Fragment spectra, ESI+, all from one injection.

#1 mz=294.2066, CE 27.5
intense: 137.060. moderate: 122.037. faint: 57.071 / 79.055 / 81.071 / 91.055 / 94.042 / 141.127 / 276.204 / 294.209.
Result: Composition C17H28NO3+; not identified further. Likely class: Phenols.
Peak formulas, by exact mass: 294.209 C17H28NO3+ (precursor); 137.060 C8H9O2+ (loss of C9H19NO)

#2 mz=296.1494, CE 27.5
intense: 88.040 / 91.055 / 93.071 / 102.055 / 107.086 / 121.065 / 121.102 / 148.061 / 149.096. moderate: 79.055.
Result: Ion C15H22NO5+, likely [M+H]+ of C15H21NO5; structure open.
Peak formulas, by exact mass: 149.096 C10H13O+ (loss of C5H9NO4); 148.061 C5H10NO4+ (loss of C10H12O); 121.102 C9H13+ (loss of C6H9NO5); 121.065 C8H9O+ (loss of C7H13NO4); 107.086 C8H11+ (loss of C7H11NO5); 102.055 C4H8NO2+ (loss of C11H14O3); 93.071 C7H9+; 91.055 C7H7+; 88.040 C3H6NO2+; 79.055 C6H7+

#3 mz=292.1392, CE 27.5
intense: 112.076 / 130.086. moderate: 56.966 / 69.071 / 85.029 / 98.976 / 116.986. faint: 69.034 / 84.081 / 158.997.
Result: Ion C12H22NO7+, likely [M+H]+ of C12H21NO7; structure open.
Peak formulas, by exact mass: 130.086 C6H12NO2+ (loss of C6H10O5); 112.076 C6H10NO+ (loss of C6H12O6); 85.029 C4H5O2+; 84.081 C5H10N+; 69.071 C5H9+; 69.034 C4H5O+

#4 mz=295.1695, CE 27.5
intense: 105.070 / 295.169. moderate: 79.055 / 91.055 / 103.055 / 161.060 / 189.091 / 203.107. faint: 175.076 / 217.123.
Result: Composition C20H23O2+; not identified further.
Peak formulas, by exact mass: 295.169 C20H23O2+ (precursor); 203.107 C13H15O2+ (loss of C7H8); 189.091 C12H13O2+ (loss of C8H10); 175.076 C11H11O2+ (loss of C9H12); 161.060 C10H9O2+ (loss of C10H14); 105.070 C8H9+ (loss of C12H14O2); 103.055 C8H7+ (loss of C12H16O2); 91.055 C7H7+; 79.055 C6H7+

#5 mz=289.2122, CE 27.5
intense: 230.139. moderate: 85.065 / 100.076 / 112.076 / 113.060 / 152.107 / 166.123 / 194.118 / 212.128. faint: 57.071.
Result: Composition C14H29N2O4+; not identified further.
Peak formulas, by exact mass: 230.139 C11H20NO4+ (loss of C3H9N); 212.128 C11H18NO3+ (loss of C3H11NO); 194.118 C11H16NO2+ (loss of C3H13NO2); 152.107 C9H14NO+ (loss of C5H15NO3); 113.060 C6H9O2+ (loss of C8H20N2O2); 112.076 C6H10NO+ (loss of C8H19NO3); 100.076 C5H10NO+ (loss of C9H19NO3); 85.065 C5H9O+; 57.071 C4H9+

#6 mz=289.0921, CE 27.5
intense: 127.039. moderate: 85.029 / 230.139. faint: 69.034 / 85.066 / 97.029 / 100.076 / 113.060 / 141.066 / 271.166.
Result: Composition C12H17O8+; not identified further.
Peak formulas, by exact mass: 127.039 C6H7O3+ (loss of C6H10O5); 85.029 C4H5O2+

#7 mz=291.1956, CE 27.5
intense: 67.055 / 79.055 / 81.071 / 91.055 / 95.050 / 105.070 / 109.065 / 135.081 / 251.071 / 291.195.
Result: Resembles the [M+H-H2O]+ spectrum of FA 18:3;O2 (m/z 293.2111); the precursor differs by -H2. That gives C18H27O3+. The link is tentative.
Peak formulas, by exact mass: 291.195 C18H27O3+ (precursor); 135.081 C9H11O+ (loss of C9H16O2); 109.065 C7H9O+ (loss of C11H18O2); 105.070 C8H9+ (loss of C10H18O3); 95.050 C6H7O+ (loss of C12H20O2); 91.055 C7H7+; 81.071 C6H9+; 79.055 C6H7+; 67.055 C5H7+

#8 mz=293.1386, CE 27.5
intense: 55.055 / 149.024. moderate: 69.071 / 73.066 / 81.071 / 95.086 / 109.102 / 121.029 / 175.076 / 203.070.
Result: Composition C16H21O5+; not identified further.
Peak formulas, by exact mass: 203.070 C12H11O3+ (loss of C4H10O2); 175.076 C11H11O2+ (loss of C5H10O3); 149.024 C8H5O3+ (loss of C8H16O2); 121.029 C7H5O2+ (loss of C9H16O3); 109.102 C8H13+ (loss of C8H8O5); 95.086 C7H11+ (loss of C9H10O5); 81.071 C6H9+; 73.066 C4H9O+; 69.071 C5H9+; 55.055 C4H7+

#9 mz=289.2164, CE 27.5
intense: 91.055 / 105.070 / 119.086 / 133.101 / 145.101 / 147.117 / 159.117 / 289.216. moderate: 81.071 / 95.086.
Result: Composition C19H29O2+; not identified further.
Peak formulas, by exact mass: 289.216 C19H29O2+ (precursor); 159.117 C12H15+ (loss of C7H14O2); 147.117 C11H15+ (loss of C8H14O2); 145.101 C11H13+ (loss of C8H16O2); 133.101 C10H13+ (loss of C9H16O2); 119.086 C9H11+ (loss of C10H18O2); 105.070 C8H9+ (loss of C11H20O2); 95.086 C7H11+ (loss of C12H18O2); 91.055 C7H7+ (loss of C12H22O2); 81.071 C6H9+

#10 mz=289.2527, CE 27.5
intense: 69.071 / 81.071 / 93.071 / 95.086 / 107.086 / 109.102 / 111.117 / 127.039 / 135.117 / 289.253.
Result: Composition C20H33O+; not identified further.
Peak formulas, by exact mass: 289.253 C20H33O+ (precursor); 135.117 C10H15+ (loss of C10H18O); 111.117 C8H15+ (loss of C12H18O); 109.102 C8H13+ (loss of C12H20O); 107.086 C8H11+ (loss of C12H22O); 95.086 C7H11+ (loss of C13H22O); 93.071 C7H9+ (loss of C13H24O); 81.071 C6H9+; 69.071 C5H9+

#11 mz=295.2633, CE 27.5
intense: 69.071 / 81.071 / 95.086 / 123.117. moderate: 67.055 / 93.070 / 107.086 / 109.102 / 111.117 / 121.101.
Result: Composition C19H35O2+; not identified further.
Peak formulas, by exact mass: 123.117 C9H15+ (loss of C10H20O2); 121.101 C9H13+ (loss of C10H22O2); 111.117 C8H15+ (loss of C11H20O2); 109.102 C8H13+ (loss of C11H22O2); 107.086 C8H11+ (loss of C11H24O2); 95.086 C7H11+; 93.070 C7H9+; 81.071 C6H9+; 69.071 C5H9+; 67.055 C5H7+

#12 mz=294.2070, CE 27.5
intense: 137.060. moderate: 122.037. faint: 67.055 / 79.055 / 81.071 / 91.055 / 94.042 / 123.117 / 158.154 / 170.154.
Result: Composition C17H28NO3+; not identified further. Likely class: Phenols.
Peak formulas, by exact mass: 137.060 C8H9O2+ (loss of C9H19NO)

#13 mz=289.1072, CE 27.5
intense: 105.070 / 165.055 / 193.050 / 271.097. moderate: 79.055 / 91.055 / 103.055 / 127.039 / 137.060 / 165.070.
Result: Ion C16H17O5+, likely [M+H]+ of C16H16O5; structure open. Likely class: Stilbenes.
Possible structures for C16H16O5 [M+H]+ (probability): COc1cc(O)c(C(=O)O)c(CCc2ccccc2)c1O (in silico) (13%); other (87%)
Peak formulas, by exact mass: 271.097 C16H15O4+ (loss of H2O); 193.050 C10H9O4+ (loss of C6H8O); 165.070 C13H9+ (loss of C3H8O5); 165.055 C9H9O3+ (loss of C7H8O2); 137.060 C8H9O2+ (loss of C8H8O3); 127.039 C6H7O3+ (loss of C10H10O2); 105.070 C8H9+ (loss of C8H8O5); 103.055 C8H7+ (loss of C8H10O5); 91.055 C7H7+ (loss of C9H10O5); 79.055 C6H7+

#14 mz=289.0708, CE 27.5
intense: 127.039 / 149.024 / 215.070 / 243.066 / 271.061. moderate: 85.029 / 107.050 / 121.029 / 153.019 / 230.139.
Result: Formula C15H12O6, ion [M+H]+. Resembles Dihydrokaempferol (Oc1cc(O)c2c(c1)OC(c1ccc(O)cc1)C(O)C2=O) but not peak for peak; possibly an isomer. Could also be Maesopsin (O=C1c2c(O)cc(O)cc2OC1(O)Cc1ccc(O)cc1). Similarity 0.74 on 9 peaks.
Peak formulas, by exact mass: 271.061 C15H11O5+ (loss of H2O); 243.066 C14H11O4+ (loss of CH2O2); 215.070 C13H11O3+ (loss of C2H2O3); 153.019 C7H5O4+ (loss of C8H8O2); 149.024 C8H5O3+ (loss of C7H8O3); 121.029 C7H5O2+ (loss of C8H8O4); 107.050 C7H7O+ (loss of C8H6O5)

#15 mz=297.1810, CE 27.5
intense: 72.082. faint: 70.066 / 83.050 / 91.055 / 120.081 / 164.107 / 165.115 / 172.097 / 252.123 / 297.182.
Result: Composition C15H25N2O4+; not identified further.
Peak formulas, by exact mass: 297.182 C15H25N2O4+ (precursor); 172.097 C8H14NO3+ (loss of C7H11NO); 164.107 C10H14NO+ (loss of C5H11NO3); 72.082 C4H10N+

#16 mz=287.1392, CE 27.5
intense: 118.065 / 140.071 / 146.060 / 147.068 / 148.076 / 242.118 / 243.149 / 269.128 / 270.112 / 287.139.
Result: Composition C16H19N2O3+; not identified further.
Peak formulas, by exact mass: 287.139 C16H19N2O3+ (precursor); 270.112 C16H16NO3+ (loss of NH3); 269.128 C16H17N2O2+ (loss of H2O); 243.149 C15H19N2O+ (loss of CO2); 242.118 C15H16NO2+ (loss of CH3NO); 148.076 C9H10NO+ (loss of C7H9NO2); 147.068 C9H9NO+•; 146.060 C9H8NO+ (loss of C7H11NO2); 140.071 C7H10NO2+ (loss of C9H9NO); 118.065 C8H8N+ (loss of C8H11NO3)

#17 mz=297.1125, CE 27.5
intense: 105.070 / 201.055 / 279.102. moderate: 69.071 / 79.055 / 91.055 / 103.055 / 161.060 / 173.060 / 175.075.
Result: Ion C18H17O4+, likely [M+H]+ of C18H16O4; structure open.
Peak formulas, by exact mass: 279.102 C18H15O3+ (loss of H2O); 201.055 C12H9O3+ (loss of C6H8O); 175.075 C11H11O2+ (loss of C7H6O2); 173.060 C11H9O2+ (loss of C7H8O2); 161.060 C10H9O2+ (loss of C8H8O2); 105.070 C8H9+ (loss of C10H8O4); 103.055 C8H7+ (loss of C10H10O4); 91.055 C7H7+; 79.055 C6H7+; 69.071 C5H9+

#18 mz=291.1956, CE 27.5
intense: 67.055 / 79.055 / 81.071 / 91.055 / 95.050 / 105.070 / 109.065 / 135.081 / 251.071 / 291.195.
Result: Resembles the [M+H-H2O]+ spectrum of FA 18:3;O2 (m/z 293.2111); the precursor differs by -H2. Ion formula C18H27O3+. The link is tentative.
Peak formulas, by exact mass: 291.195 C18H27O3+ (precursor); 135.081 C9H11O+ (loss of C9H16O2); 109.065 C7H9O+ (loss of C11H18O2); 105.070 C8H9+ (loss of C10H18O3); 95.050 C6H7O+ (loss of C12H20O2); 91.055 C7H7+; 81.071 C6H9+; 79.055 C6H7+; 67.055 C5H7+

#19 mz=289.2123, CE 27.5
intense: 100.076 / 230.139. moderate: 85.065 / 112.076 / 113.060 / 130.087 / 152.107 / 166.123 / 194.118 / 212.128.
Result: Composition C14H29N2O4+; not identified further.
Peak formulas, by exact mass: 230.139 C11H20NO4+ (loss of C3H9N); 212.128 C11H18NO3+ (loss of C3H11NO); 194.118 C11H16NO2+ (loss of C3H13NO2); 152.107 C9H14NO+ (loss of C5H15NO3); 130.087 C6H12NO2+ (loss of C8H17NO2); 113.060 C6H9O2+ (loss of C8H20N2O2); 112.076 C6H10NO+ (loss of C8H19NO3); 100.076 C5H10NO+ (loss of C9H19NO3); 85.065 C5H9O+

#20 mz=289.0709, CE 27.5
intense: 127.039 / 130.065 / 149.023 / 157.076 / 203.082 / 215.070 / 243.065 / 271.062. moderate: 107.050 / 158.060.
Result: Composition C15H13O6+; not identified further.
Peak formulas, by exact mass: 243.065 C14H11O4+ (loss of CH2O2); 215.070 C13H11O3+ (loss of C2H2O3); 149.023 C8H5O3+ (loss of C7H8O3); 127.039 C6H7O3+ (loss of C9H6O3); 107.050 C7H7O+ (loss of C8H6O5)

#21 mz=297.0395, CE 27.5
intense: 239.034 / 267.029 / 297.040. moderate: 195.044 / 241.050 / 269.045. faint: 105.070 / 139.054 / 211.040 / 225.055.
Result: Ion C16H9O6+, likely [M+H]+ of C16H8O6; structure open. Likely class: Isoflavonoids.
Possible structures for C16H8O6 [M+H]+ (probability): Medicagol, O=c1oc2cc(O)ccc2c2oc3cc4c(cc3c12)OCO4 (23%); other (77%)
Peak formulas, by exact mass: 297.040 C16H9O6+ (precursor); 269.045 C15H9O5+ (loss of CO); 241.050 C14H9O4+ (loss of C2O2); 195.044 C13H7O2+ (loss of C3H2O4)

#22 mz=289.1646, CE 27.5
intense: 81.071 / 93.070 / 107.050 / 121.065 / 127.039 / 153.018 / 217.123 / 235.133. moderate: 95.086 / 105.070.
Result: Ion C14H25O6+, likely [M+H]+ of C14H24O6; structure open.
Possible structures for C14H24O6 [M+H]+ (probability): 3,10-dihydroxy-4,9-dimethyldodec-6-enedioic acid, CC(CC=CCC(C)C(O)CC(=O)O)C(O)CC(=O)O (30%); other (70%)
Peak formulas, by exact mass: 235.133 C14H19O3+ (loss of 3 H2O); 217.123 C14H17O2+ (loss of H8O4); 153.018 C7H5O4+ (loss of C7H20O2); 127.039 C6H7O3+ (loss of C8H18O3); 121.065 C8H9O+ (loss of C6H16O5); 107.050 C7H7O+ (loss of C7H18O5); 105.070 C8H9+ (loss of C6H16O6); 95.086 C7H11+ (loss of C7H14O6); 93.070 C7H9+ (loss of C7H16O6); 81.071 C6H9+

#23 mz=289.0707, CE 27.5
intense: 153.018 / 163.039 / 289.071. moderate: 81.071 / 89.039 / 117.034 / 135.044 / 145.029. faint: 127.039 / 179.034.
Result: Neutral formula C15H12O6 ([M+H]+); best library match Eriodictyol, SMILES O=C1CC(c2ccc(O)c(O)c2)Oc2cc(O)cc(O)c21. The spectrum does not separate it from O=C1c2cc(O)cc(O)c2OCC1c1ccc(O)c(O)c1.
Peak formulas, by exact mass: 289.071 C15H13O6+ (precursor); 179.034 C9H7O4+ (loss of C6H6O2); 163.039 C9H7O3+ (loss of C6H6O3); 153.018 C7H5O4+ (loss of C8H8O2); 145.029 C9H5O2+ (loss of C6H8O4); 135.044 C8H7O2+ (loss of C7H6O4); 117.034 C8H5O+ (loss of C7H8O5); 89.039 C7H5+

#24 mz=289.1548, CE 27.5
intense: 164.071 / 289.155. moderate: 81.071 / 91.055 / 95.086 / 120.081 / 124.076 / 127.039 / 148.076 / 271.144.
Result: Composition C16H21N2O3+; not identified further.
Peak formulas, by exact mass: 289.155 C16H21N2O3+ (precursor); 271.144 C16H19N2O2+ (loss of H2O); 164.071 C9H10NO2+ (loss of C7H11NO); 148.076 C9H10NO+ (loss of C7H11NO2); 127.039 C6H7O3+ (loss of C10H14N2); 124.076 C7H10NO+ (loss of C9H11NO2); 120.081 C8H10N+ (loss of C8H11NO3); 95.086 C7H11+ (loss of C9H10N2O3); 91.055 C7H7+ (loss of C9H14N2O3); 81.071 C6H9+

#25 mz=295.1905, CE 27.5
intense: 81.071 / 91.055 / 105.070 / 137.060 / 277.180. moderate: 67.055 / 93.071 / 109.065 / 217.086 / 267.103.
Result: Composition C17H27O4+; not identified further.
Peak formulas, by exact mass: 277.180 C17H25O3+ (loss of H2O); 137.060 C8H9O2+ (loss of C9H18O2); 109.065 C7H9O+ (loss of C10H18O3); 105.070 C8H9+ (loss of C9H18O4); 93.071 C7H9+; 91.055 C7H7+; 81.071 C6H9+; 67.055 C5H7+

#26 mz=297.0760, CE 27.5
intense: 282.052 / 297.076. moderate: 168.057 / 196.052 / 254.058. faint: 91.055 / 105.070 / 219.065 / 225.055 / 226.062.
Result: Composition C17H13O5+; not identified further.
Peak formulas, by exact mass: 297.076 C17H13O5+ (precursor); 282.052 C16H10O5+•; 254.058 C15H10O4+•; 225.055 C14H9O3+ (loss of C3H4O2); 196.052 C13H8O2+•; 168.057 C12H8O+•; 91.055 C7H7+

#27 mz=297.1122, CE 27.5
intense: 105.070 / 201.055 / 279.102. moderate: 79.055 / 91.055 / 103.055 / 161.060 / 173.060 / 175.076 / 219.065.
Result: Composition C18H17O4+; not identified further.
Peak formulas, by exact mass: 279.102 C18H15O3+ (loss of H2O); 219.065 C12H11O4+ (loss of C6H6); 201.055 C12H9O3+ (loss of C6H8O); 175.076 C11H11O2+ (loss of C7H6O2); 173.060 C11H9O2+ (loss of C7H8O2); 161.060 C10H9O2+ (loss of C8H8O2); 105.070 C8H9+ (loss of C10H8O4); 103.055 C8H7+ (loss of C10H10O4); 91.055 C7H7+; 79.055 C6H7+

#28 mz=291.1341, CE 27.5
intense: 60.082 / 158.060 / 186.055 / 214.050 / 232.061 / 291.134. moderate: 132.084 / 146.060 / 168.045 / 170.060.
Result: Composition C15H19N2O4+; not identified further.
Peak formulas, by exact mass: 291.134 C15H19N2O4+ (precursor); 232.061 C12H10NO4+ (loss of C3H9N); 214.050 C12H8NO3+ (loss of C3H11NO); 186.055 C11H8NO2+ (loss of C4H11NO2); 170.060 C11H8NO+ (loss of C4H11NO3); 158.060 C10H8NO+ (loss of C5H11NO3); 146.060 C9H8NO+ (loss of C6H11NO3); 60.082 C3H10N+

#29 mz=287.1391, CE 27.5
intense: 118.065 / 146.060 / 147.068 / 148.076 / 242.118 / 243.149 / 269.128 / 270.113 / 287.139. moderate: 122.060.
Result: Ion C16H19N2O3+, likely [M+H]+ of C16H18N2O3; structure open.
Peak formulas, by exact mass: 287.139 C16H19N2O3+ (precursor); 270.113 C16H16NO3+ (loss of NH3); 269.128 C16H17N2O2+ (loss of H2O); 243.149 C15H19N2O+ (loss of CO2); 242.118 C15H16NO2+ (loss of CH3NO); 148.076 C9H10NO+ (loss of C7H9NO2); 147.068 C9H9NO+•; 146.060 C9H8NO+ (loss of C7H11NO2); 122.060 C7H8NO+ (loss of C9H11NO2); 118.065 C8H8N+ (loss of C8H11NO3)

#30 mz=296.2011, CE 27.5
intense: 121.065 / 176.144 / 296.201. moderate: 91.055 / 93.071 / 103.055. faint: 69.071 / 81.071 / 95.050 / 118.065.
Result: Composition C20H26NO+; not identified further.
Peak formulas, by exact mass: 296.201 C20H26NO+ (precursor); 176.144 C12H18N+ (loss of C8H8O); 121.065 C8H9O+ (loss of C12H17N); 118.065 C8H8N+ (loss of C12H18O); 103.055 C8H7+ (loss of C12H19NO); 93.071 C7H9+; 91.055 C7H7+; 69.071 C5H9+

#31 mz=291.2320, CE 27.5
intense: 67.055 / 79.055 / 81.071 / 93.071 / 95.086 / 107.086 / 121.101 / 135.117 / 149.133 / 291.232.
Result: Composition C19H31O2+; not identified further.
Peak formulas, by exact mass: 291.232 C19H31O2+ (precursor); 149.133 C11H17+ (loss of C8H14O2); 135.117 C10H15+ (loss of C9H16O2); 121.101 C9H13+ (loss of C10H18O2); 107.086 C8H11+ (loss of C11H20O2); 95.086 C7H11+ (loss of C12H20O2); 93.071 C7H9+ (loss of C12H22O2); 81.071 C6H9+; 79.055 C6H7+; 67.055 C5H7+

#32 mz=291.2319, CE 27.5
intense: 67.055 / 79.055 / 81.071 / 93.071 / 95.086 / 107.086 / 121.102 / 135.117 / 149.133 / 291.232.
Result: Composition C19H31O2+; not identified further.
Peak formulas, by exact mass: 291.232 C19H31O2+ (precursor); 149.133 C11H17+ (loss of C8H14O2); 135.117 C10H15+ (loss of C9H16O2); 121.102 C9H13+ (loss of C10H18O2); 107.086 C8H11+ (loss of C11H20O2); 95.086 C7H11+ (loss of C12H20O2); 93.071 C7H9+ (loss of C12H22O2); 81.071 C6H9+; 79.055 C6H7+; 67.055 C5H7+

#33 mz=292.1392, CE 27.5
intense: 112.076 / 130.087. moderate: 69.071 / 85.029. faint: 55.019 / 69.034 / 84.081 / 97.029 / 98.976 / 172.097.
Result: Ion C12H22NO7+, likely [M+H]+ of C12H21NO7; structure open.
Peak formulas, by exact mass: 130.087 C6H12NO2+ (loss of C6H10O5); 112.076 C6H10NO+ (loss of C6H12O6); 85.029 C4H5O2+; 84.081 C5H10N+; 69.071 C5H9+; 69.034 C4H5O+; 55.019 C3H3O+

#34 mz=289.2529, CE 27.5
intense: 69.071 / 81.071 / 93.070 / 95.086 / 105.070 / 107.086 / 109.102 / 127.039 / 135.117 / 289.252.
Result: Composition C20H33O+; not identified further.
Peak formulas, by exact mass: 289.252 C20H33O+ (precursor); 135.117 C10H15+ (loss of C10H18O); 109.102 C8H13+ (loss of C12H20O); 107.086 C8H11+ (loss of C12H22O); 105.070 C8H9+ (loss of C12H24O); 95.086 C7H11+ (loss of C13H22O); 93.070 C7H9+ (loss of C13H24O); 81.071 C6H9+; 69.071 C5H9+

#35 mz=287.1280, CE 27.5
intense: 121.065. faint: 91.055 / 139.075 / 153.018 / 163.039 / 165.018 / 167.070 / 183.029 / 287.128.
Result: Ion C17H19O4+, likely [M+H]+ of C17H18O4; structure open.
Peak formulas, by exact mass: 287.128 C17H19O4+ (precursor); 163.039 C9H7O3+ (loss of C8H12O); 121.065 C8H9O+ (loss of C9H10O3)

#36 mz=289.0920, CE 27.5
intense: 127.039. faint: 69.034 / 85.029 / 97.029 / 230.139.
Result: Composition C12H17O8+; not identified further.
Peak formulas, by exact mass: 127.039 C6H7O3+ (loss of C6H10O5); 85.029 C4H5O2+

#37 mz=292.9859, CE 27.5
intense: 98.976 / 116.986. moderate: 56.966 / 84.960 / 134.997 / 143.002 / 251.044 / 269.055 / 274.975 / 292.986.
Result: Unknown.

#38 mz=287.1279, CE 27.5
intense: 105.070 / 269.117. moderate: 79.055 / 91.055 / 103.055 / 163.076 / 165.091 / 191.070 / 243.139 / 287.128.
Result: Composition C17H19O4+; not identified further.
Peak formulas, by exact mass: 287.128 C17H19O4+ (precursor); 269.117 C17H17O3+ (loss of H2O); 243.139 C16H19O2+ (loss of CO2); 191.070 C11H11O3+ (loss of C6H8O); 165.091 C10H13O2+ (loss of C7H6O2); 163.076 C10H11O2+ (loss of C7H8O2); 105.070 C8H9+ (loss of C9H10O4); 103.055 C8H7+ (loss of C9H12O4); 91.055 C7H7+ (loss of C10H12O4); 79.055 C6H7+

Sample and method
Organism listed for the study: Amorpha fruticosa
Acquired on: Q Exactive
Data set: Reference metabolome of Amorpha fruticosa, several tissues, redundant spectra removed
